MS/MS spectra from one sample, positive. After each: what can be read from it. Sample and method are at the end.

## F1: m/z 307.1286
over 30%: 307.129 [precursor]. 10 to 30%: 289.117 [C15H17N2O4+]. up to 10%: 243.113 [C14H15N2O2+],245.092 [C13H13N2O3+],245.128 [C14H17N2O2+],247.111,261.087 [C13H13N2O4+],261.124,262.108,263.138 [C14H19N2O3+],271.108,275.103 [C14H15N2O4+],279.134,289.083,289.152,290.103.
Best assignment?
Composition C15H19N2O5+; not identified further. It comes off at 1.9 min.

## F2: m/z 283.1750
over 30%: 89.059 [C4H9O2+],133.085. 10 to 30%: 177.111 [C8H17O4+]. up to 10%: 107.070,239.148 [C10H23O6+],283.172 [precursor].
Which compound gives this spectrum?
[M+H]+, C12H26O7, C(CO)OCCOCCOCCOCCOCCO, Hexaethylene glycol [level 2] Regioisomers cannot be ruled out by MS2. It comes off at 2.6 min.

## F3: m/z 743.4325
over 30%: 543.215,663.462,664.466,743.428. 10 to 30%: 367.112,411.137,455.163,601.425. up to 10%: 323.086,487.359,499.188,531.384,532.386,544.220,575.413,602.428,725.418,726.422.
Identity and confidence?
No annotation. It comes off at 10.0 min.

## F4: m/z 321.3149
over 30%: 321.314 [precursor]. 10 to 30%: 83.085 [C6H11+],95.085 [C7H11+],97.101 [C7H13+],109.101 [C8H13+],111.116 [C8H15+],303.304 [C22H39+]. up to 10%: 69.069 [C5H9+],81.069 [C6H9+],111.080 [C7H11O+],121.101 [C9H13+],123.116 [C9H15+],125.132 [C9H17+],135.116 [C10H15+],137.132 [C10H17+],149.132 [C11H17+],163.148 [C12H19+],304.307.
Best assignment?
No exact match. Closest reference: FA 18:1 ([M+H-H2O]+ 265.2526), shifted by +56.0626 (+C4H8). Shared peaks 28, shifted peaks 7. Ion formula C22H41O+. Suggests C4H8 more (longer chain). It comes off at 11.5 min.

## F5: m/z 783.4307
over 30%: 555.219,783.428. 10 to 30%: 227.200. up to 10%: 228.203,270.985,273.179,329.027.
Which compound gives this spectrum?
No confident match or formula. It comes off at 12.5 min.

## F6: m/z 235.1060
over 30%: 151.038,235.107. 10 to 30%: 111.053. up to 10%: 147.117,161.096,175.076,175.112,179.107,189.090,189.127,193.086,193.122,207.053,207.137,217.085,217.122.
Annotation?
Not annotated. It comes off at 14.6 min.

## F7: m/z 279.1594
over 30%: 163.110 [C11H15O+],167.033 [C8H7O4+],173.095 [C12H13O+],191.105 [C12H15O2+],203.105 [C13H15O2+],205.085 [C12H13O3+],219.100 [C13H15O3+],233.080,233.116 [C14H17O3+],233.153 [C15H21O2+],261.111,261.147 [C16H21O3+],279.160 [precursor]. 10 to 30%: 159.079 [C11H11O+],177.091 [C11H13O2+],205.157,219.061,242.272.
What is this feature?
Composition C16H23O4+; not identified further. It comes off at 15.9 min.
Ranked candidates for C16H22O4 [M+H]+: 2,3-dibutyl-5,6-dihydroxyterephthalaldehyde, CCCCc1c(C=O)c(O)c(O)c(C=O)c1CCCC, p=11%; Dibutyl phthalate, CCCCOC(=O)c1ccccc1C(=O)OCCCC, p=6%; something else, p=83%

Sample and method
Source given for the study: environmental samples
Acquired on: LTQ Orbitrap Elite
Sample metadata: latitude and longitude as deposited: 32.63 N, 117.14 W; extract: PPL solid-phase extraction; setting: surf zone; method: LC-MS/MS positive mode, LTQ Orbitrap Elite; material: seawater or river water
Data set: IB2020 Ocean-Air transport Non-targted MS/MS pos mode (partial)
